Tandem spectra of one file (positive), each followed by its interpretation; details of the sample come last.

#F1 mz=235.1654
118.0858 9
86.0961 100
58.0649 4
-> Ion formula C10H23N2O4+; adduct and structure open. tR 6.7 min. CE 35.
Structure candidates for C5H11NO2 [2M+H]+, most likely first: VALINE, CC(C)C(N)C(=O)O: 0.07; Norvaline, CCCC(N)C(=O)O: 0.04; none of these: 0.89

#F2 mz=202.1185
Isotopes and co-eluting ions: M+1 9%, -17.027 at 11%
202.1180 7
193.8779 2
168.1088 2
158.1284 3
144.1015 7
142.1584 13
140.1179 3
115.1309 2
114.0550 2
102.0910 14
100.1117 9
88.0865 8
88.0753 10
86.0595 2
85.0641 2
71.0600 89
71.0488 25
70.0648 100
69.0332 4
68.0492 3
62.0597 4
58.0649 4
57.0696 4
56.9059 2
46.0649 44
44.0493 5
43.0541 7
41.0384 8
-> Fragments: 71.0600 C3H7N2+, 71.0488 C4H7O+, 70.0648 C4H8N+, 46.0649 C2H8N+. C8H16N3O3+; most likely C8H15N3O3 as [M+H]+. No structure assigned. Likely class: Carboxylic acids and derivatives. tR 6.7 min. CE 35.
Structure candidates for C8H15N3O3 [M+H]+, most likely first: 2-Oxo-5-(3,3-dimethylguanidine-1-yl)pentanoic acid, CN(C)C(N)=NCCCC(=O)C(=O)O: 0.25; 5-(3,3'-dimethylguanidino)-2-oxopentanoate, CN=C(NC)NCCCC(=O)C(=O)O: 0.25; CN(C)NC=NCCCC(=O)C(=O)O: 0.05; none of these: 0.45

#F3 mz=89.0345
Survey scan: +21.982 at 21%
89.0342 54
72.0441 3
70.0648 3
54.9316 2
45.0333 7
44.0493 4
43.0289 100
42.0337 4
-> C2H5N2O2+; most likely C2H4N2O2 as [M+H]+. No structure assigned. Likely class: Carboxylic acids and derivatives. tR 6.7 min. CE 35.

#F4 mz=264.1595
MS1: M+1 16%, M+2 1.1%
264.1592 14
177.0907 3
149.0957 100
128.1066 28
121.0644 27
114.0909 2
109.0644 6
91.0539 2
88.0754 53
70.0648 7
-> Ion formula C15H22NO3+; adduct and structure open. tR 6.7 min. CE 35.

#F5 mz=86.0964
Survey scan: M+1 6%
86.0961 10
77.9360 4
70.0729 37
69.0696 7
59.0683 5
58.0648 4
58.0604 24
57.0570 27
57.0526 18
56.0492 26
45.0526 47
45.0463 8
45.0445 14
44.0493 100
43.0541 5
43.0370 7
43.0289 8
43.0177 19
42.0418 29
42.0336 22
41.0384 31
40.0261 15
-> Assigned ions: 44.0493 C2H6N+, 41.0384 C3H5+. Ion formula C5H12N+; adduct and structure open. Possibly formed in the source. tR 6.8 min. CE 35.

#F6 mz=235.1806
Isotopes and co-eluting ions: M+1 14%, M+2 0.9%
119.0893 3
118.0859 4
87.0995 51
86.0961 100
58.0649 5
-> Fragments: 86.0961 C5H12N+, 58.0649 C3H8N+. C14H23N2O+; most likely C14H22N2O as [M+H]+. No structure assigned. Likely class: Benzene and substituted derivatives. tR 6.7 min. CE 35.

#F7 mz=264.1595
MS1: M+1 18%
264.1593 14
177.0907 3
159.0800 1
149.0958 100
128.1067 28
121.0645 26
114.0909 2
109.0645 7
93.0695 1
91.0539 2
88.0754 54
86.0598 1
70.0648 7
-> Ion formula C15H22NO3+; adduct and structure open. Likely class: Organooxygen compounds. tR 6.6 min. CE 35.

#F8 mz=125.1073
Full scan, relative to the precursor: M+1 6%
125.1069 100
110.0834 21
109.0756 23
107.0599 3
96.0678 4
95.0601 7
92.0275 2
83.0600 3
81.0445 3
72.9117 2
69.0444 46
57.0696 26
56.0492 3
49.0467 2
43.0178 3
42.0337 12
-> Ion formula C7H13N2+; adduct and structure open. Likely class: Azoles. tR 6.8 min. CE 35.

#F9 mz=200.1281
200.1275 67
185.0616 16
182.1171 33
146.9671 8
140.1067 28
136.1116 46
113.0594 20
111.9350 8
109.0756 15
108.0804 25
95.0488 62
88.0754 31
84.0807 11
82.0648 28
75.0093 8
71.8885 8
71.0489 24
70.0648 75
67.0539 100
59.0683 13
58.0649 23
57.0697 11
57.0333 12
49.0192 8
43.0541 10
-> Fragment formulas: 70.0648 C4H8N+, 67.0539 C5H7+. Ion formula C10H18NO3+; adduct and structure open. tR 6.6 min. CE 35.

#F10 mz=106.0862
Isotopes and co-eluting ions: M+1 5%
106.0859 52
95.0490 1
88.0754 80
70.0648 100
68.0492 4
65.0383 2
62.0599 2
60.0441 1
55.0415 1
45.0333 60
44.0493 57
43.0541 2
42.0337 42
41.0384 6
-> [M+H]+, C4H11NO2, C(CO)NCCO, Diethanolamine [level 2]. Compound class: Organic nitrogen compounds / Organonitrogen compounds. tR 6.6 min. CE 35.

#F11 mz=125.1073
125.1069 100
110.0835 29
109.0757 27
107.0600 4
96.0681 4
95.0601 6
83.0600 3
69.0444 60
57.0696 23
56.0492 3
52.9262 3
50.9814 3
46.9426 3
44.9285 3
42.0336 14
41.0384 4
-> Ion formula C7H13N2+; adduct and structure open. Likely class: Azoles. tR 6.7 min. CE 35.

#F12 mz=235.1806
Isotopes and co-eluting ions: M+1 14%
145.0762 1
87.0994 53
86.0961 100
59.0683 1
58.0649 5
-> Peaks explained: 86.0961 C5H12N+, 58.0649 C3H8N+. C14H23N2O+; most likely C14H22N2O as [M+H]+. No structure assigned. Likely class: Benzene and substituted derivatives. tR 6.8 min. CE 35.

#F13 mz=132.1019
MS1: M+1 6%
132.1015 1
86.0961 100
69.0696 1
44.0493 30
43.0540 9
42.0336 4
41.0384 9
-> Formula C6H13NO2, ion [M+H]+. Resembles Leucine (CC(C)CC(N)C(=O)O) but not peak for peak; possibly an isomer. The spectrum does not separate it from Norleucine (CCCCC(N)C(=O)O). Compound class: Carboxylic acids and derivatives. tR 6.6 min. CE 35.

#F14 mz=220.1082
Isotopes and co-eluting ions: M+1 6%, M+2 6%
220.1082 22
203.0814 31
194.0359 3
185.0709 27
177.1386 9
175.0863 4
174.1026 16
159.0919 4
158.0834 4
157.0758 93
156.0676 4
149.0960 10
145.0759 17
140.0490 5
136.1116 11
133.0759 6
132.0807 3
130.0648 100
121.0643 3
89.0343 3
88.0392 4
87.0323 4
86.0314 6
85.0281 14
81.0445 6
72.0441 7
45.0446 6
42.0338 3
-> C11H14N3O2+; most likely C11H13N3O2 as [M+H]+. No structure assigned. tR 6.7 min. CE 35.

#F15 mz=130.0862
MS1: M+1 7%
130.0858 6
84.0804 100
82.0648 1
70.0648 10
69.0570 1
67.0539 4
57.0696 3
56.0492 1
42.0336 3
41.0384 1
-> Peaks explained: 84.0804 C5H10N+, 70.0648 C4H8N+. C6H12NO2+; most likely C6H11NO2 as [M+H]+. No structure assigned. Likely class: Carboxylic acids and derivatives. tR 6.7 min. CE 35.
Structure candidates for C6H11NO2 [M+H]+, most likely first: Pipecolic acid, O=C(O)C1CCCCN1: 0.39; none of these: 0.61

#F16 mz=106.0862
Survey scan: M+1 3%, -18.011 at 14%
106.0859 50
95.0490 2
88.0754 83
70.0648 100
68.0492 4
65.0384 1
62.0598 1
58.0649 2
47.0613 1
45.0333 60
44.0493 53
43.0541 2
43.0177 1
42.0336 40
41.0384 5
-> C4H11NO2, seen as [M+H]+. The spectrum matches Diethanolamine, C(O)CNCCO (MSI level 2). Compound class: Organic nitrogen compounds / Organonitrogen compounds. tR 6.7 min. CE 35.

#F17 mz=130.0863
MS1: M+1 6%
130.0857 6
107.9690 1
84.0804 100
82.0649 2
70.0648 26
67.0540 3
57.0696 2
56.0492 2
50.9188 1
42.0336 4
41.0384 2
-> C6H12NO2+; most likely C6H11NO2 as [M+H]+. No structure assigned. Likely class: Carboxylic acids and derivatives. tR 6.8 min. CE 35.
Structure candidates for C6H11NO2 [M+H]+, most likely first: Pipecolic acid, O=C(O)C1CCCCN1: 0.39; none of these: 0.61

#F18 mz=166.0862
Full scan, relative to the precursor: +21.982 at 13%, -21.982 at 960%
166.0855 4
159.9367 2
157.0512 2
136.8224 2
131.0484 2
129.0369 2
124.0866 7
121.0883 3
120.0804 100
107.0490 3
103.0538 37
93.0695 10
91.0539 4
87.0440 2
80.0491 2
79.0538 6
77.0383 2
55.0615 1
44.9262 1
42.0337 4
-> Putatively Phenylalanine (C9H11NO2, [M+H]+): NC(Cc1ccccc1)C(=O)O. tR 6.8 min. CE 35.

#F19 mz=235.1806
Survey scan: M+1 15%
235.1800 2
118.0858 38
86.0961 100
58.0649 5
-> C14H23N2O+; most likely C14H22N2O as [M+H]+. No structure assigned. tR 6.7 min. CE 35.

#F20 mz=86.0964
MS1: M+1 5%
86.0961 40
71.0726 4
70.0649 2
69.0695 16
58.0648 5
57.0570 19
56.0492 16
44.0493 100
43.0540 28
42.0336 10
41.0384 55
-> Fragment formulas: 44.0493 C2H6N+, 41.0384 C3H5+. Ion formula C5H12N+; adduct and structure open. Possibly formed in the source. tR 6.7 min. CE 35.

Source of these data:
Organism or sample type: Homo sapiens
Mass spectrometer: Thermo Orbitrap Fusion Lumos Tribrid
Method: HILIC positive
Time: day 28 after CAR T infusion
Treatment: CD19 CAR T cell therapy
Material: bone marrow serum
Clinical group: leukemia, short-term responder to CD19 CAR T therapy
Sample: outcome: Short term responders
Data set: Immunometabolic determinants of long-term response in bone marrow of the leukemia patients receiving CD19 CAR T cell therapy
